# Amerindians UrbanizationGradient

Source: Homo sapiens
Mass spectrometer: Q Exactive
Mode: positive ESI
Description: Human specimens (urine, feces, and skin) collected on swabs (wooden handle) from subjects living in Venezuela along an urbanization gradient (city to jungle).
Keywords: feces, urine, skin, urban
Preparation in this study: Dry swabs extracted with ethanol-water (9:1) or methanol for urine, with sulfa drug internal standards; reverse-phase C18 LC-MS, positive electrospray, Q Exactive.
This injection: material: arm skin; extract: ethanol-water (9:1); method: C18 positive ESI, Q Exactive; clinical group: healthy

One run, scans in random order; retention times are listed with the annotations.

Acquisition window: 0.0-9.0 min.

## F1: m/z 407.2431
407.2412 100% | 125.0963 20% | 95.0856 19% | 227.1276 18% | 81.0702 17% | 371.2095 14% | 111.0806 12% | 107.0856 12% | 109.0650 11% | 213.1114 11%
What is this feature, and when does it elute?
C23H35O6+ fits the precursor and fragments; [M+H]+ of C23H34O6. Structure not assigned. It comes off at 3.7 min.
Peaks:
407.2412: C23H35O6+ (precursor)
227.1276: C12H19O4+
213.1114: C11H17O4+
111.0806: C7H11O+
109.0650: C7H9O+
107.0856: C8H11+
95.0856: C7H11+
81.0702: C6H9+

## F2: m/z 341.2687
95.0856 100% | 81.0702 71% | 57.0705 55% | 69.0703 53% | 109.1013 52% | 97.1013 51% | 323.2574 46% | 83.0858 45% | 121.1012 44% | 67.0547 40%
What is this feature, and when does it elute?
Level 3: related to FA 18:1, with +C2H2O2 (+58.0055 Da). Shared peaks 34, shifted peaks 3. That gives C20H36O4 ([M+H]+). Treat the relationship as a lead only. It comes off at 5.2 min.
Peaks:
323.2574: C20H35O3+
109.1013: C8H13+
97.1013: C7H13+
95.0856: C7H11+
83.0858: C6H11+
81.0702: C6H9+
69.0703: C5H9+
67.0547: C5H7+
57.0705: C4H9+

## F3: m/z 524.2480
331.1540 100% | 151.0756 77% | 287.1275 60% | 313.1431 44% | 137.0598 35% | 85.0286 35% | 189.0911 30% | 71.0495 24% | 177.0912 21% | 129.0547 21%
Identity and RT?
Level 3: C26H34O10 | [M+NH4]+ | Icariside E4 or isomer | COc1cc(C2Oc3c(OC)cc(CCCO)cc3C2CO)ccc1OC1OC(C)C(O)C(O)C1O. Belongs to 2-arylbenzofuran flavonoids. It comes off at 2.8 min.
Peaks:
331.1540: C19H23O5+
313.1431: C19H21O4+
287.1275: C17H19O4+
189.0911: C12H13O2+
177.0912: C11H13O2+
151.0756: C9H11O2+
137.0598: C8H9O2+
129.0547: C6H9O3+
85.0286: C4H5O2+
71.0495: C4H7O+

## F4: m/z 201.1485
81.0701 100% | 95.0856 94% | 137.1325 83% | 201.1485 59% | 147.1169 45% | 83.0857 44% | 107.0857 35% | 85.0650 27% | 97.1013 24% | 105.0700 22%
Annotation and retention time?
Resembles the [M+H-H2O]+ spectrum of Brassylic acid (O=C(O)CCCCCCCCCCCC(=O)O, m/z 227.1642); the precursor differs by -C2H2. (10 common, 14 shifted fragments) That gives C11H21O3+. The scaffold is a hypothesis. It comes off at 3.7 min.
Peaks:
201.1485: C11H21O3+ (precursor)
147.1169: C11H15+
137.1325: C10H17+
107.0857: C8H11+
105.0700: C8H9+
97.1013: C7H13+
95.0856: C7H11+
85.0650: C5H9O+
83.0857: C6H11+
81.0701: C6H9+

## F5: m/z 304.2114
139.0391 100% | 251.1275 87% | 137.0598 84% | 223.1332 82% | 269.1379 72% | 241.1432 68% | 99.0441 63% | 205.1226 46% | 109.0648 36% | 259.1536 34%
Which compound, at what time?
Composition C15H30NO5+; not identified further. Another ion of the same compound would help confirm this. Estimated probability 0.91. It comes off at 2.1 min.
Peaks:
259.1536: C13H23O5+
241.1432: C13H21O4+
223.1332: C13H19O3+
205.1226: C13H17O2+
139.0391: C7H7O3+
137.0598: C8H9O2+
109.0648: C7H9O+
99.0441: C5H7O2+

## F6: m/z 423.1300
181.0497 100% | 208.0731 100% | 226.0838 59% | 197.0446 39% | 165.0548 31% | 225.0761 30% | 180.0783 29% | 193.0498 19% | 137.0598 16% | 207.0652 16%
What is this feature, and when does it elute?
Likely formula C20H22O10 ([M+H]+, ion C20H23O10+). Estimated probability 0.97. It comes off at 2.8 min.
Possible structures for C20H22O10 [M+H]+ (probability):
COc1cc(C(=O)C(CO)Oc2c(OC)cc(C(=O)O)cc2OC)cc(OC)c1O, p=0.47
none of these, p=0.53
Peaks:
226.0838: C11H14O5+•
225.0761: C11H13O5+
208.0731: C11H12O4+•
207.0652: C11H11O4+
197.0446: C9H9O5+
193.0498: C10H9O4+
181.0497: C9H9O4+
180.0783: C10H12O3+•
165.0548: C9H9O3+
137.0598: C8H9O2+

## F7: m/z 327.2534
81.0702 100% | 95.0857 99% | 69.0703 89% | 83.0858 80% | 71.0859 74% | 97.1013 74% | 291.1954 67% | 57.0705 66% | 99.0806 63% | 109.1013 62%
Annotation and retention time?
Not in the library, but it fragments like FA 18:1 offset by +43.9898 = +CO2. 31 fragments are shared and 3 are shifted. That gives C19H34O4 ([M+H]+). Reads as a carboxyl group added. The formula is firmer than the structure. It comes off at 5.0 min.
Peaks:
109.1013: C8H13+
99.0806: C6H11O+
97.1013: C7H13+
95.0857: C7H11+
83.0858: C6H11+
81.0702: C6H9+
71.0859: C5H11+
69.0703: C5H9+
57.0705: C4H9+

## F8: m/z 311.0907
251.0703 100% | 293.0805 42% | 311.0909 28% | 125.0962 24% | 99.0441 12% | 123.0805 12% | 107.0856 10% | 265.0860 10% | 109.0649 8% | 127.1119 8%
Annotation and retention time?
Composition C18H15O5+; not identified further. Estimated probability 1.00. It comes off at 2.4 min.
Peaks:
311.0909: C18H15O5+ (precursor)
293.0805: C18H13O4+
265.0860: C17H13O3+
251.0703: C16H11O3+
109.0649: C7H9O+
99.0441: C5H7O2+

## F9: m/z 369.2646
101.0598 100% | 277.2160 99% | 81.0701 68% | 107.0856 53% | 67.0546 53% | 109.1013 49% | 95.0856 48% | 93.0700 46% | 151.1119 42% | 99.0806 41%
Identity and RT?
Best ion formula, uncertain: C21H37O5+. Estimated probability 0.80. It comes off at 3.6 min.
Peaks:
277.2160: C18H29O2+
151.1119: C10H15O+
109.1013: C8H13+
107.0856: C8H11+
101.0598: C5H9O2+
99.0806: C6H11O+
95.0856: C7H11+
93.0700: C7H9+
81.0701: C6H9+
67.0546: C5H7+
